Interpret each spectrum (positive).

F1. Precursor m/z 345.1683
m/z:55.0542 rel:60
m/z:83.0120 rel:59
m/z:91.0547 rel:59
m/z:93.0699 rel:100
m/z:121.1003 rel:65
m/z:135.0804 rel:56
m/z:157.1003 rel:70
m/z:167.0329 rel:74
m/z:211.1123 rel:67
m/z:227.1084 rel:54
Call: Composition C20H25O5+; not identified further. RT = 7.4 min.
Structure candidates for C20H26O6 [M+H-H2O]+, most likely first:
23% Enmein, C=C1C(=O)C23CC1CCC2C12COC(O)C1C(C)(C)C(O)CC2OC3=O
4% Nodosin, C=C1C(=O)C23CC1CC(O)C2C12COC(O)C1C(C)(C)CCC2OC3=O
73% something else
Peaks:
211.1123 C15H15O+
157.1003 C12H13+
135.0804 C9H11O+
121.1003 C9H13+
93.0699 C7H9+
91.0547 C7H7+
83.0120 C4H3O2+
55.0542 C4H7+

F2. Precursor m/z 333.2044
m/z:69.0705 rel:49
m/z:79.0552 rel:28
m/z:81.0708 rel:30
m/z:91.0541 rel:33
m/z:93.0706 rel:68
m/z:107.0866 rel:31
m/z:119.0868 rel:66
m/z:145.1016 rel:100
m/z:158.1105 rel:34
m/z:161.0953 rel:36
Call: Composition C20H29O4+; not identified further. RT = 7.5 min.
Peaks:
161.0953 C11H13O+
145.1016 C11H13+
93.0706 C7H9+
91.0541 C7H7+
81.0708 C6H9+
79.0552 C6H7+
69.0705 C5H9+

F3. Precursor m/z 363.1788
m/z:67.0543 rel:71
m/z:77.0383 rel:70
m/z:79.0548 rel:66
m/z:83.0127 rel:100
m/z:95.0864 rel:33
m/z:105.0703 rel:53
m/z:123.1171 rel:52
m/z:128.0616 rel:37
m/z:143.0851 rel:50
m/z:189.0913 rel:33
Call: Ion C20H27O6+, likely [M+H]+ of C20H26O6; structure open. RT = 7.5 min.
Peaks:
189.0913 C12H13O2+
143.0851 C11H11+
128.0616 C10H8+•
123.1171 C9H15+
105.0703 C8H9+
95.0864 C7H11+
83.0127 C4H3O2+
79.0548 C6H7+
77.0383 C6H5+
67.0543 C5H7+

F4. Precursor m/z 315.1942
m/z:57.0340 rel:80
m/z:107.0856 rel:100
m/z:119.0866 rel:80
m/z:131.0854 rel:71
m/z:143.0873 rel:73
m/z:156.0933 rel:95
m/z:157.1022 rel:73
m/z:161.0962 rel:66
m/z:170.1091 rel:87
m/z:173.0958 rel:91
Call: Composition C20H27O3+; not identified further. RT = 7.4 min.
Peaks:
173.0958 C12H13O+
170.1091 C13H14+•
161.0962 C11H13O+
157.1022 C12H13+
156.0933 C12H12+•
131.0854 C10H11+
119.0866 C9H11+
107.0856 C8H11+
57.0340 C3H5O+

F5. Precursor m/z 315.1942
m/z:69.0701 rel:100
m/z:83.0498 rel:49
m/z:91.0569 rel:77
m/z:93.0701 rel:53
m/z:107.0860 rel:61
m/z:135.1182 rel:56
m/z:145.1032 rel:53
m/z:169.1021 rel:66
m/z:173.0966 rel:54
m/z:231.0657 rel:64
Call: Composition C20H27O3+; not identified further. RT = 7.4 min.
Peaks:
173.0966 C12H13O+
169.1021 C13H13+
107.0860 C8H11+
93.0701 C7H9+
83.0498 C5H7O+
69.0701 C5H9+

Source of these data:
Sample origin: Sandwithia guyanensis
MS platform: 6520 Quadrupole Time-of-Flight LC/MS
Preparation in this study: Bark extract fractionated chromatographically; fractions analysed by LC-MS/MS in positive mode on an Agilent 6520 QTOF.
Material: bark
Fraction: F9
Title: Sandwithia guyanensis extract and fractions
